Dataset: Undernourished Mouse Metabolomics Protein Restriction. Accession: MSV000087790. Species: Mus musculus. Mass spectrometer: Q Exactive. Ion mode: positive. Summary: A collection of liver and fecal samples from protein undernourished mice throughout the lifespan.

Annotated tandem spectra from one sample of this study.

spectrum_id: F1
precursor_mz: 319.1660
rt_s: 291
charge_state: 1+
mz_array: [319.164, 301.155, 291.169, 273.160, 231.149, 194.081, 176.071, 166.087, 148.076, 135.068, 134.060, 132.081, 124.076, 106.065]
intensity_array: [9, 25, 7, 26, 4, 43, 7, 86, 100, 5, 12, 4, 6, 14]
assignment: ["C17H23N2O4+ precursor", "C17H21N2O3+", null, "C16H21N2O2+", "C14H19N2O+", "C10H12NO3+", "C10H10NO2+", "C9H12NO2+", "C9H10NO+", null, "C8H8NO+", "C9H10N+", "C7H10NO+", "C7H8N+"]
Call: C17H23N2O4+; most likely C17H22N2O4 as [M+H]+. No structure assigned. Confidence 0.94.

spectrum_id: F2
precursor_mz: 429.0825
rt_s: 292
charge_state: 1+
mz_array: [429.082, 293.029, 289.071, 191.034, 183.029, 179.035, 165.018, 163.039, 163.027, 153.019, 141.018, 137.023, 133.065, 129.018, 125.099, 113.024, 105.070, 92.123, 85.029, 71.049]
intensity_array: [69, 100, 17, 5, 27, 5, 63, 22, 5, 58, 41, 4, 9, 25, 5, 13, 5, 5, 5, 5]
assignment: ["C21H17O10+ precursor", "C13H9O8+", "C15H13O6+", "C10H7O4+", "C8H7O5+", "C9H7O4+", "C8H5O4+", "C9H7O3+", null, "C7H5O4+", "C6H5O4+", "C7H5O3+", "C9H9O+", "C5H5O4+", null, "C5H5O3+", "C8H9+", null, "C4H5O2+", "C4H7O+"]
Call: Best ion formula, uncertain: C21H17O10+. Confidence 0.89.

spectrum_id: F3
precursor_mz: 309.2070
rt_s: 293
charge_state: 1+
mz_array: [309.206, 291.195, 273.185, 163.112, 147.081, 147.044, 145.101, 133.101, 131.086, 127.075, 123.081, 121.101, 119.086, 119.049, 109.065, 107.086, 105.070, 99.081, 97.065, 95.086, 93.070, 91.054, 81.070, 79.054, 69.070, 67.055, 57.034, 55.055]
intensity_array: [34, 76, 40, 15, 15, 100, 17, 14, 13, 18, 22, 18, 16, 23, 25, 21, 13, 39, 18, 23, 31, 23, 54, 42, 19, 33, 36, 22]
assignment: ["C18H29O4+ precursor", "C18H27O3+", "C18H25O2+", "C11H15O+", "C10H11O+", "C9H7O2+", "C11H13+", "C10H13+", "C10H11+", "C7H11O2+", "C8H11O+", "C9H13+", "C9H11+", "C8H7O+", "C7H9O+", "C8H11+", "C8H9+", "C6H11O+", "C6H9O+", "C7H11+", "C7H9+", "C7H7+", "C6H9+", "C6H7+", "C5H9+", "C5H7+", "C3H5O+", "C4H7+"]
Call: The ion is C18H29O4+. May be an in-source fragment. Confidence 1.00.

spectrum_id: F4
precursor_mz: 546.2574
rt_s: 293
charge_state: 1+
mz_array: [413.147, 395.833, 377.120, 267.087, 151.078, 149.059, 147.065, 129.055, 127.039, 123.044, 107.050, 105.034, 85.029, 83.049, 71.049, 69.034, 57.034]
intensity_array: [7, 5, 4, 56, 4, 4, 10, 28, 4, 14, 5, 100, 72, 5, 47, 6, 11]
assignment: [null, null, null, "C13H15O6+", null, "C9H9O2+", "C6H11O4+", "C6H9O3+", "C6H7O3+", "C7H7O2+", "C7H7O+", "C7H5O+", "C4H5O2+", "C5H7O+", "C4H7O+", "C4H5O+", "C3H5O+"]
Call: C25H40NO12+; most likely C25H36O12 as [M+NH4]+. No structure assigned. Confidence 0.92.

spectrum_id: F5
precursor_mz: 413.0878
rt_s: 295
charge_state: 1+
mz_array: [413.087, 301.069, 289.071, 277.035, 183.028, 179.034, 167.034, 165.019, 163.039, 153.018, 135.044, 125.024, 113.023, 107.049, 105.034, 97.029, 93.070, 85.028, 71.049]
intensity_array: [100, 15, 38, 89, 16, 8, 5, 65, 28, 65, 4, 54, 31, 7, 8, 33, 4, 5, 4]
assignment: ["C21H17O9+ precursor", null, "C15H13O6+", "C13H9O7+", "C8H7O5+", "C9H7O4+", "C8H7O4+", "C8H5O4+", "C9H7O3+", "C7H5O4+", "C8H7O2+", "C6H5O3+", "C5H5O3+", "C7H7O+", "C7H5O+", "C5H5O2+", "C7H9+", "C4H5O2+", "C4H7O+"]
Call: The ion is C21H17O9+. Confidence 0.99.
